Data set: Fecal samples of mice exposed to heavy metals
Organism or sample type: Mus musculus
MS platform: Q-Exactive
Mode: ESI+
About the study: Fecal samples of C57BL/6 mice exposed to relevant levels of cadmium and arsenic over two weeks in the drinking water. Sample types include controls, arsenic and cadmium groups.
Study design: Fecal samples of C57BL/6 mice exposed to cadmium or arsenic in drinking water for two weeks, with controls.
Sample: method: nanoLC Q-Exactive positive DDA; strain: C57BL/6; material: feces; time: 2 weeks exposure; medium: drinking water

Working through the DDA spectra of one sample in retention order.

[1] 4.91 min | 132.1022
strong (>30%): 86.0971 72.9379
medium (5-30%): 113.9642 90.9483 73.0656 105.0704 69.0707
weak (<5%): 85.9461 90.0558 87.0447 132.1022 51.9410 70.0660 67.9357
Assigned ions: 86.0971 C5H12N+, 73.0656 C4H9O+, 69.0707 C5H9+. C6H14NO2+; most likely C6H13NO2 as [M+H]+. No structure assigned. Likely class: Carboxylic acids and derivatives. Confidence 0.98.
Possible structures for C6H13NO2 [M+H]+ (probability): Leucine, CC(C)CC(N)C(=O)O 25% | Isoleucine, CCC(C)C(N)C(=O)O 11% | Norleucine, CCCCC(N)C(=O)O 3% | something else 61%

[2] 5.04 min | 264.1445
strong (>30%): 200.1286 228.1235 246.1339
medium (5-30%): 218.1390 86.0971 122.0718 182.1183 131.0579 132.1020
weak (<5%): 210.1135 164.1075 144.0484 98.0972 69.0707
Level 3: related to the [M+H]+ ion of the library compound, CC(C)(C)C(N)C(=O)OCC(=O)C(O)C(O)C(O)CO, with -CH2O (-30.0106 Da). 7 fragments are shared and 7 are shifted. Likely C11H21NO6, observed as [M+H]+. Treat the relationship as a lead only.

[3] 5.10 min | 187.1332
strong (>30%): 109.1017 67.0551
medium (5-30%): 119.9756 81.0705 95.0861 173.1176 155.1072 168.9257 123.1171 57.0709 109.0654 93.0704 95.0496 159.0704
C10H19O3+; most likely C10H18O3 as [M+H]+. No structure assigned. Confidence 0.98.

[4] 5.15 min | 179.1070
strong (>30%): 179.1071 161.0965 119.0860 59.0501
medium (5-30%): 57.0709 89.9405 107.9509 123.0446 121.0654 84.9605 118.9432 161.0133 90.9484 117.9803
Assigned ions: 161.0965 C11H13O+, 123.0446 C7H7O2+, 121.0654 C8H9O+, 119.0860 C9H11+, 59.0501 C3H7O+, 57.0709 C4H9+. C11H15O2+; most likely C11H14O2 as [M+H]+. No structure assigned. Confidence 0.94.
Possible structures for C11H14O2 [M+H]+ (probability): 4-tert-Butylbenzoic acid, CC(C)(C)c1ccc(C(=O)O)cc1 10% | 1-[4-(2-hydroxypropan-2-yl)phenyl]ethanone, CC(=O)c1ccc(C(C)(C)O)cc1 3% | 2-tert-butylbenzoic acid, CC(C)(C)c1ccccc1C(=O)O 3% | something else 84%

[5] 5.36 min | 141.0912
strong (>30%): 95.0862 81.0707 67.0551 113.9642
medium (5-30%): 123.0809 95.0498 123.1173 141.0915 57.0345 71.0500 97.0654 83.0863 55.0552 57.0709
C8H13O2+; most likely C8H12O2 as [M+H]+. No structure assigned. Confidence 0.87.

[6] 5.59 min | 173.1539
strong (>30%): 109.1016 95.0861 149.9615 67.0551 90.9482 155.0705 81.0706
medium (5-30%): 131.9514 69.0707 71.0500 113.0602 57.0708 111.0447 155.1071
Peaks explained: 109.1016 C8H13+, 95.0861 C7H11+, 67.0551 C5H7+. C10H21O2+; most likely C10H20O2 as [M+H]+. No structure assigned. Confidence 0.92.
Possible structures for C10H20O2 [M+H]+ (probability): Terpin, CC1(O)CCC(C(C)(C)O)CC1 11% | something else 89%

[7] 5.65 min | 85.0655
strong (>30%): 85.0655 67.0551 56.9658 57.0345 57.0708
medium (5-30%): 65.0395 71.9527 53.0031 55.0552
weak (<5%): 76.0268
Fragments: 67.0551 C5H7+, 57.0708 C4H9+, 57.0345 C3H5O+. C5H9O+; most likely C5H8O as [M+H]+. No structure assigned. Confidence 0.98.
Possible structures for C5H8O [M+H]+ (probability): Cyclopentanone, O=C1CCCC1 42% | something else 58%

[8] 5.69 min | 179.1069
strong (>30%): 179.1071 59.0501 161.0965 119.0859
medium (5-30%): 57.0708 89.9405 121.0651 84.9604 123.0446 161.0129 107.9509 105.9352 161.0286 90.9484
C11H15O2+; most likely C11H14O2 as [M+H]+. No structure assigned. Confidence 0.94.
Possible structures for C11H14O2 [M+H]+ (probability): 4-tert-Butylbenzoic acid, CC(C)(C)c1ccc(C(=O)O)cc1 10% | 1-[4-(2-hydroxypropan-2-yl)phenyl]ethanone, CC(=O)c1ccc(C(C)(C)O)cc1 3% | 2-tert-butylbenzoic acid, CC(C)(C)c1ccccc1C(=O)O 3% | something else 84%

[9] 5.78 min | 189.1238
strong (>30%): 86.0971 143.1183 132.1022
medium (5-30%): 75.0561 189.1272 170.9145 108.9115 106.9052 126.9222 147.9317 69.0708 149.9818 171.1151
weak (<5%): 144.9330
C8H17N2O3+; most likely C8H16N2O3 as [M+H]+. No structure assigned. Likely class: Carboxylic acids and derivatives. Confidence 0.97.

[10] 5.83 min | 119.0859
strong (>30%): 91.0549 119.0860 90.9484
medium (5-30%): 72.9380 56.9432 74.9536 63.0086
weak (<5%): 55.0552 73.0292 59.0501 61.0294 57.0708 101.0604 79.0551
Ion formula C9H11+; adduct and structure open. Possibly formed in the source. Confidence 0.98.

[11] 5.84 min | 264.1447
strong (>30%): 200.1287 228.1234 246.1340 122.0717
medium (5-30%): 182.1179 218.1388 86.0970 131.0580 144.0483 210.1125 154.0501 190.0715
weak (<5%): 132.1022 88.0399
Fragments: 246.1340 C11H20NO5+, 228.1234 C11H18NO4+, 200.1287 C10H18NO3+, 182.1179 C10H16NO2+. C11H22NO6+; most likely C11H21NO6 as [M+H]+. No structure assigned. Likely class: Carboxylic acids and derivatives. Confidence 0.97.
Possible structures for C11H21NO6 [M+H]+ (probability): CC(C)CC(NCC(=O)C(O)C(O)CO)C(=O)O 11% | CC(C)CC(NCC1(O)OCC(O)C1O)C(=O)O (in silico) 6% | something else 83%

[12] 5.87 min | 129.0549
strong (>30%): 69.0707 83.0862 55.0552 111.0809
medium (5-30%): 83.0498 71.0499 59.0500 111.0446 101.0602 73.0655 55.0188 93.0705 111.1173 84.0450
Ion formula C6H9O3+; adduct and structure open. Possibly formed in the source. Confidence 0.99.

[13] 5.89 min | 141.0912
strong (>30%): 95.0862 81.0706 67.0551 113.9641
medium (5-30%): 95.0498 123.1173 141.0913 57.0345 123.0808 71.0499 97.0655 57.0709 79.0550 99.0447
C8H13O2+; most likely C8H12O2 as [M+H]+. No structure assigned. Confidence 0.87.

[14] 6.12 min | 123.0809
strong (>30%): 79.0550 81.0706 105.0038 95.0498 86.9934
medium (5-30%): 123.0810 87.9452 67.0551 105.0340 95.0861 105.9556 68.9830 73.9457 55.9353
C8H11O+; most likely C8H10O as [M+H]+. No structure assigned. Confidence 0.98.
Possible structures for C8H10O [M+H]+ (probability): 1-Phenylethanol, CC(O)c1ccccc1 6% | 4-Ethylphenol, CCc1ccc(O)cc1 4% | something else 90%

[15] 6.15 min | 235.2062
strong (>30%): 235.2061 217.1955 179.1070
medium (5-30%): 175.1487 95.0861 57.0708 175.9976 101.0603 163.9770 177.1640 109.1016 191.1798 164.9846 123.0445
Peaks explained: 217.1955 C16H25+, 175.1487 C13H19+, 95.0861 C7H11+, 57.0708 C4H9+. Ion formula C16H27O+; adduct and structure open. Confidence 0.99.

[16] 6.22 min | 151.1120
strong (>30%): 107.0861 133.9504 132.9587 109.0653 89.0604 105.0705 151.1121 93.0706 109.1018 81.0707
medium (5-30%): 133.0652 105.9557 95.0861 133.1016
Ion formula C10H15O+; adduct and structure open. Confidence 0.98.

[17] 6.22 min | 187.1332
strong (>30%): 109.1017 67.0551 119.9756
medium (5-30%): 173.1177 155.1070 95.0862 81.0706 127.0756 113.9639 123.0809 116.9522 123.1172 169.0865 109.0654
Main product ions: 173.1177 C9H17O3+, 109.1017 C8H13+, 67.0551 C5H7+. C10H19O3+; most likely C10H18O3 as [M+H]+. No structure assigned. Confidence 0.97.

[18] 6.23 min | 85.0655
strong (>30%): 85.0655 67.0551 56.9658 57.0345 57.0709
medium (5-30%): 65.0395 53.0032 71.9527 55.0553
C5H9O+; most likely C5H8O as [M+H]+. No structure assigned. Confidence 0.98.
Possible structures for C5H8O [M+H]+ (probability): Cyclopentanone, O=C1CCCC1 42% | something else 58%

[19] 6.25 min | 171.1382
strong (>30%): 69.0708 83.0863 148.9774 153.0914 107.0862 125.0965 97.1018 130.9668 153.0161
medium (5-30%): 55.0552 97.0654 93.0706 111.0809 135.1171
C10H19O2+; most likely C10H18O2 as [M+H]+. No structure assigned. Confidence 0.99.

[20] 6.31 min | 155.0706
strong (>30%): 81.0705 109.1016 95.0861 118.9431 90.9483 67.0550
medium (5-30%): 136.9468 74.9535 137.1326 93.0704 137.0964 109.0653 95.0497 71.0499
Assigned ions: 109.0653 C7H9O+, 95.0497 C6H7O+, 93.0704 C7H9+, 81.0705 C6H9+, 71.0499 C4H7O+, 67.0550 C5H7+. Ion formula C8H11O3+; adduct and structure open. Confidence 1.00.

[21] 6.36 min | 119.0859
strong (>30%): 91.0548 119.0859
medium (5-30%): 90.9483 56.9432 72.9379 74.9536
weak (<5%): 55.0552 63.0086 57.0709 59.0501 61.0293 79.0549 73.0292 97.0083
Ion formula C9H11+; adduct and structure open. Possibly formed in the source. Confidence 0.97.

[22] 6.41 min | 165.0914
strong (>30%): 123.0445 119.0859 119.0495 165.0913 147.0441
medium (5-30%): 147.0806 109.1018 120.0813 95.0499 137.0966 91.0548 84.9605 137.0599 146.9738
Main product ions: 147.0806 C10H11O+, 123.0445 C7H7O2+, 119.0859 C9H11+, 119.0495 C8H7O+. The ion is best explained as C10H13O2+.

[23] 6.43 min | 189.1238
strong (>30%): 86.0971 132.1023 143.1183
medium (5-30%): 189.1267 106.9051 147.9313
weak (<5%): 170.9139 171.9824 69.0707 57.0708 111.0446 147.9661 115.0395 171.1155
Main product ions: 132.1023 C6H14NO2+, 86.0971 C5H12N+. C8H17N2O3+; most likely C8H16N2O3 as [M+H]+. No structure assigned. Likely class: Carboxylic acids and derivatives. Confidence 0.98.

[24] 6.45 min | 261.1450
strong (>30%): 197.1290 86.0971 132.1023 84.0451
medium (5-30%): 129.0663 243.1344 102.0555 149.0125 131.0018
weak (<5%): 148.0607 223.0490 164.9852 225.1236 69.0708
C11H21N2O5+; most likely C11H20N2O5 as [M+H]+. No structure assigned. Likely class: Carboxylic acids and derivatives. Confidence 0.96.
Possible structures for C11H20N2O5 [M+H]+ (probability): Glu-Leu, CC(C)CC(NC(=O)C(N)CCC(=O)O)C(=O)O 50% | glutamylisoleucine, CCC(C)C(NC(=O)C(N)CCC(=O)O)C(=O)O 4% | something else 46%

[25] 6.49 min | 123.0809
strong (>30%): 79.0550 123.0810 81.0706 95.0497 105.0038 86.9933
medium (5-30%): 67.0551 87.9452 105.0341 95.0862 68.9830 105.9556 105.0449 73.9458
C8H11O+; most likely C8H10O as [M+H]+. No structure assigned. Confidence 0.98.

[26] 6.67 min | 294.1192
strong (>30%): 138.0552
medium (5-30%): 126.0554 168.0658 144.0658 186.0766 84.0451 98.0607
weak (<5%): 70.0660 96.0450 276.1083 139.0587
[M+H]+, C11H19NO8, CC(O)=NC1C(O)OC(CO)C(O)C1OC(C)C(=O)O, N-Acetylmuramic Acid [level 2]. Class: Organic oxygen compounds / Organooxygen compounds.

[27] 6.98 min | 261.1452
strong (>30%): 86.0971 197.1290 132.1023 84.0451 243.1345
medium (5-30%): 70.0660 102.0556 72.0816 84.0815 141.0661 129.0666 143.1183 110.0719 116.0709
C11H21N2O5+; most likely C11H20N2O5 as [M+H]+. No structure assigned. Confidence 0.99.
Possible structures for C11H20N2O5 [M+H]+ (probability): Glu-Leu, CC(C)CC(NC(=O)C(N)CCC(=O)O)C(=O)O 19% | glutamylisoleucine, CCC(C)C(NC(=O)C(N)CCC(=O)O)C(=O)O 10% | something else 71%

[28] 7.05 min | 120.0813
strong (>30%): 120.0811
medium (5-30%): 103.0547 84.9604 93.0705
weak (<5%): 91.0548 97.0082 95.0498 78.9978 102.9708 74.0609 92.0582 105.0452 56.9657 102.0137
Assigned ions: 103.0547 C8H7+, 93.0705 C7H9+. Ion formula C8H10N+; adduct and structure open. Confidence 0.93.

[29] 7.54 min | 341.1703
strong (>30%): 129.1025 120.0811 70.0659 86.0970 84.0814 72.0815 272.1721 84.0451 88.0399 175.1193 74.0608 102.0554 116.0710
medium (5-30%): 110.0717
Ion formula C16H25N2O6+; adduct and structure open. Confidence 0.93.
Possible structures for C16H24N2O6 [M+H]+ (probability): Miridesap, O=C(O)C1CCCN1C(=O)CCCCC(=O)N1CCCC1C(=O)O 11% | something else 89%

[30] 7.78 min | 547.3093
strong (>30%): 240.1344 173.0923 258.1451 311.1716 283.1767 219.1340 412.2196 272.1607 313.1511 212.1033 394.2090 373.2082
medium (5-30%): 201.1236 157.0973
C23H43N6O9+; most likely C23H42N6O9 as [M+H]+. No structure assigned. Likely class: Carboxylic acids and derivatives. Confidence 0.98.

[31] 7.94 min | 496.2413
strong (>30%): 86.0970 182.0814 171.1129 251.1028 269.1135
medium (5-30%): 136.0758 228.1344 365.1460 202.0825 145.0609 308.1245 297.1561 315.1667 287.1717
C22H34N5O8+; most likely C22H33N5O8 as [M+H]+. No structure assigned. Likely class: Polypeptides. Confidence 0.99.
Possible structures for C22H33N5O8 [M+H]+ (probability): CCC(C)C(N)C(=O)NCC(=O)NCC(=O)NC(CO)C(=O)NC(Cc1ccc(O)cc1)C(=O)O (in silico) 11% | something else 89%

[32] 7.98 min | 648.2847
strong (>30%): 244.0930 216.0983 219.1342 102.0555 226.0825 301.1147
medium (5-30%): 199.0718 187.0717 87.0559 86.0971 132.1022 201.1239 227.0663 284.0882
C25H42N7O13+; most likely C25H41N7O13 as [M+H]+. No structure assigned. Likely class: Carboxylic acids and derivatives. Confidence 0.99.

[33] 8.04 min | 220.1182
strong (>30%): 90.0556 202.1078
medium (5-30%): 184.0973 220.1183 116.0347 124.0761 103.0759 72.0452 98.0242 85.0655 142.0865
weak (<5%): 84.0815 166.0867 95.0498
C9H17NO5, seen as [M+H]+. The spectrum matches pantothenic acid, CC(C)(CO)C(O)C(=O)NCCC(=O)O (MSI level 2). A positional isomer or stereoisomer could give the same spectrum. Belongs to Organic oxygen compounds > Organooxygen compounds.
